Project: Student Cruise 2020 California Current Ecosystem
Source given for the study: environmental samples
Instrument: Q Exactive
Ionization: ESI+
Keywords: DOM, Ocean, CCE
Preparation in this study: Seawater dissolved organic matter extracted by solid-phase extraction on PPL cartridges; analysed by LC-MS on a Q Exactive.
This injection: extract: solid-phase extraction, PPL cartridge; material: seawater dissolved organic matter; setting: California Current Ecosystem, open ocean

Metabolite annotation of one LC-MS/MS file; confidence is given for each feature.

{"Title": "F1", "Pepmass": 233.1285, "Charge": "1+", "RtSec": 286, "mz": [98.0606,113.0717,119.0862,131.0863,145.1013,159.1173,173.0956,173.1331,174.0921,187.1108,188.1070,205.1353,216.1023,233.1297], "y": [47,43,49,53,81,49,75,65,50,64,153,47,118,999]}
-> The ion is C13H17N2O2+. Confidence 0.99.
Assigned peaks: m/z 233.1297 C13H17N2O2+ (precursor) | m/z 216.1023 C13H14NO2+ (NH3 lost) | m/z 188.1070 C12H14NO+ (CH3NO lost) | m/z 174.0921 C11H12NO+ (C2H5NO lost) | m/z 159.1173 C12H15+ (CH2N2O2 lost) | m/z 131.0863 C10H11+ | m/z 119.0862 C9H11+ | m/z 113.0717 C5H9N2O+ | m/z 98.0606 C5H8NO+

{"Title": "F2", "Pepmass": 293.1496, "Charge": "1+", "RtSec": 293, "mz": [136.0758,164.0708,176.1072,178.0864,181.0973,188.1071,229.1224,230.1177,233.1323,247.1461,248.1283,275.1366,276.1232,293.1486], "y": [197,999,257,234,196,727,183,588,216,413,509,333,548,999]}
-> Not annotated.

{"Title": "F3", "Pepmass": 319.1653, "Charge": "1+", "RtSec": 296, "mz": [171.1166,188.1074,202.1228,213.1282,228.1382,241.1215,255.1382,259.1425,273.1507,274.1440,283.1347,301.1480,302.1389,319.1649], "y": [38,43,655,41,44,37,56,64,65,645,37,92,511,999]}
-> Best ion formula, uncertain: C17H23N2O4+. Confidence 0.80.
Assigned peaks: m/z 319.1649 C17H23N2O4+ (precursor) | m/z 302.1389 C17H20NO4+ (NH3 lost) | m/z 274.1440 C16H20NO3+ (CH3NO lost) | m/z 228.1382 C15H18NO+ (C2H5NO3 lost) | m/z 213.1282 C15H17O+ | m/z 202.1228 C13H16NO+ | m/z 188.1074 C12H14NO+ | m/z 171.1166 C13H15+

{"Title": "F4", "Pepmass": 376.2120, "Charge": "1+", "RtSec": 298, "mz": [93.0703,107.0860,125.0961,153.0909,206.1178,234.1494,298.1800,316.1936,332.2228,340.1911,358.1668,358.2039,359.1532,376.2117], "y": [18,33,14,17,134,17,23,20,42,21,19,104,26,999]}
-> The ion is C21H30NO5+. Confidence 1.00.
Assigned peaks: m/z 376.2117 C21H30NO5+ (precursor) | m/z 340.1911 C21H26NO3+ (2 H2O lost) | m/z 332.2228 C20H30NO3+ (CO2 lost) | m/z 234.1494 C14H20NO2+ | m/z 206.1178 C12H16NO2+ | m/z 153.0909 C9H13O2+ | m/z 125.0961 C8H13O+ | m/z 107.0860 C8H11+ | m/z 93.0703 C7H9+

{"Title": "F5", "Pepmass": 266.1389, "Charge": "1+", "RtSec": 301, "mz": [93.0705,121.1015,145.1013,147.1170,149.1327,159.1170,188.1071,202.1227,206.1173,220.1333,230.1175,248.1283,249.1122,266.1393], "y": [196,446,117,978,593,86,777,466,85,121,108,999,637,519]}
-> The ion is C14H20NO4+. Confidence 0.99.
Assigned peaks: m/z 266.1393 C14H20NO4+ (precursor) | m/z 249.1122 C14H17O4+ (NH3 lost) | m/z 248.1283 C14H18NO3+ (H2O lost) | m/z 230.1175 C14H16NO2+ (2 H2O lost) | m/z 220.1333 C13H18NO2+ (CH2O2 lost) | m/z 206.1173 C12H16NO2+ (C2H4O2 lost) | m/z 202.1227 C13H16NO+ (CH2O2 + H2O lost) | m/z 188.1071 C12H14NO+ (C2H6O3 lost) | m/z 159.1170 C12H15+ | m/z 149.1327 C11H17+ | m/z 147.1170 C11H15+ | m/z 121.1015 C9H13+ | m/z 93.0705 C7H9+
